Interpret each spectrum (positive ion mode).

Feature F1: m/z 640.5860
55.0553|47(C4H7+)  57.0346|100(C3H5O+)  57.0708|294(C4H9+)  67.0551|172(C5H7+)  69.0707|273(C5H9+)  71.0862|296(C5H11+)
81.0706|287(C6H9+)  83.0864|256(C6H11+)  85.1018|201(C6H13+)  91.9284|80  91.9344|73  95.0862|288(C7H11+)
97.1016|163(C7H13+)  109.1016|247(C8H13+)  121.1019|125(C9H13+)  135.1173|83(C10H15+)  339.2898|798(C21H39O3+)  340.2943|104
341.3054|729(C21H41O3+)  342.3094|89  605.5509|999(C39H73O4+ (H2O + NH3 lost))  606.5522|205
Result: Composition C39H78NO5+; not identified further. Eluted at 14.4 min.

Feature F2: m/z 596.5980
57.0708|181(C4H9+)  70.0660|102  71.0863|190(C5H11+)  81.0705|72(C6H9+)  83.0861|59(C6H11+)  85.1020|102(C6H13+)
88.0764|141  88.1126|51  91.9324|76  95.0862|164(C7H11+)  97.1019|53(C7H13+)  102.0924|84
109.1016|62(C8H13+)  283.2632|199(C18H35O2+)  311.2946|374(C20H39O2+)  312.3266|451(C20H42NO+)  313.2740|121(C19H37O3+)  313.3292|58
340.3577|220(C22H46NO+)  341.3046|109(C21H41O3+)  579.5358|424  596.5982|999(C38H78NO3+ (precursor))
Result: Composition C38H78NO3+; not identified further. Eluted at 14.4 min.

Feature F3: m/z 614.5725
57.0708|344(C4H9+)  67.0551|86(C5H7+)  69.0706|95(C5H9+)  71.0863|373(C5H11+)  81.0706|190(C6H9+)  83.0862|141(C6H11+)
85.1019|283(C6H13+)  91.9325|85  95.0861|287(C7H11+)  97.1017|128(C7H13+)  109.1017|167(C8H13+)  111.1172|40(C8H15+)
123.1170|69(C9H15+)  239.2365|38  267.2680|37  313.2736|319(C19H37O3+)  314.2764|37  341.3052|326(C21H41O3+)
579.5352|999(C37H71O4+ (H2O + NH3 lost))  579.6310|20  580.5384|219
Result: diacylglycerol; DG 16:0_18:0; C37H72O5; [M+NH4]+. Branching and the place of the chain on the backbone are not determined. Eluted at 14.3 min.

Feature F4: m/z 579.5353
55.0550|23(C4H7+)  57.0708|312(C4H9+)  59.0611|14  67.0550|94(C5H7+)  69.0708|93(C5H9+)  71.0864|317(C5H11+)
81.0705|158(C6H9+)  83.0863|126(C6H11+)  85.1019|177(C6H13+)  88.1128|14  91.9319|19  95.0861|267(C7H11+)
97.1016|61(C7H13+)  99.9505|12  109.1016|143(C8H13+)  123.1173|57(C9H15+)  158.1967|10  239.2368|20(C16H31O+)
337.7502|13  408.7483|14  497.3472|13  579.5353|999(C37H71O4+ (precursor))
Result: Composition C37H71O4+; not identified further. Likely class: Glycerolipids. Eluted at 14.3 min.

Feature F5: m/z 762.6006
59.0613|27  60.0816|39  86.0971|175(C5H12N+)  87.1004|21  125.0001|90(C2H6O4P+)  184.0736|999(C5H15NO4P+)
185.0772|134  186.0779|34  762.5961|49(C42H85NO8P+ (precursor))
Result: [M+H]+ of PC 34:0, C42H84NO8P (rule-based lipid annotation). Sum composition; the individual chains are not resolved. Eluted at 14.3 min.

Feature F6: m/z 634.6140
56.0504|32  81.0708|35  82.0658|85(C5H8N+)  91.9320|40  95.0864|42(C7H11+)  250.2533|167(C17H32N+)
262.2530|999(C18H32N+)  263.2564|118  264.2687|30  280.2640|116(C18H34NO+)  598.5945|49(C41H76NO+ (2 H2O lost))  616.6035|291(C41H78NO2+ (H2O lost))
617.6066|68
Result: C41H80NO3+; most likely C41H79NO3 as [M+H]+. No structure assigned. Eluted at 14.4 min.

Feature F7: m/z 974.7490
82.0658|36  88.1130|22  91.9274|39  91.9337|133  184.0743|26  252.2686|63(C17H34N+)
264.2396|29  264.2685|999(C18H34N+)  265.2714|69  282.2783|80(C18H36NO+)  614.6222|33  632.6338|324(C42H82NO2+)
633.6429|61  956.7406|155(C54H102NO12+ (H2O lost))  957.7333|33
Result: C54H104NO13+; most likely C54H103NO13 as [M+H]+. No structure assigned. Eluted at 14.3 min.

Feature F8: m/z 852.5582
69.0707|145(C5H9+)  81.0706|233(C6H9+)  83.0863|118(C6H11+)  86.0972|205(C5H12N+)  88.1126|140(C5H14N+)  95.0861|326(C7H11+)
105.0705|144(C8H9+)  107.0860|139(C8H11+)  109.1017|149(C8H13+)  121.1016|118(C9H13+)  125.0002|119(C2H6O4P+)  133.1015|104(C10H13+)
145.1013|105(C11H13+)  147.1168|129(C11H15+)  159.1169|246(C12H15+)  184.0736|999(C5H15NO4P+)  277.2163|148(C18H29O2+)  367.3362|513(C27H43+)
368.3389|170  385.3468|651(C27H45O+)  386.3507|192  403.3123|149
Result: phosphatidylcholine; PC 42:11; C50H78NO8P; [M+H]+. Only the total of carbons and double bonds is known. Eluted at 14.4 min.

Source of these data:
Species: Homo sapiens
Acquired on: Q-Exactive
Preparation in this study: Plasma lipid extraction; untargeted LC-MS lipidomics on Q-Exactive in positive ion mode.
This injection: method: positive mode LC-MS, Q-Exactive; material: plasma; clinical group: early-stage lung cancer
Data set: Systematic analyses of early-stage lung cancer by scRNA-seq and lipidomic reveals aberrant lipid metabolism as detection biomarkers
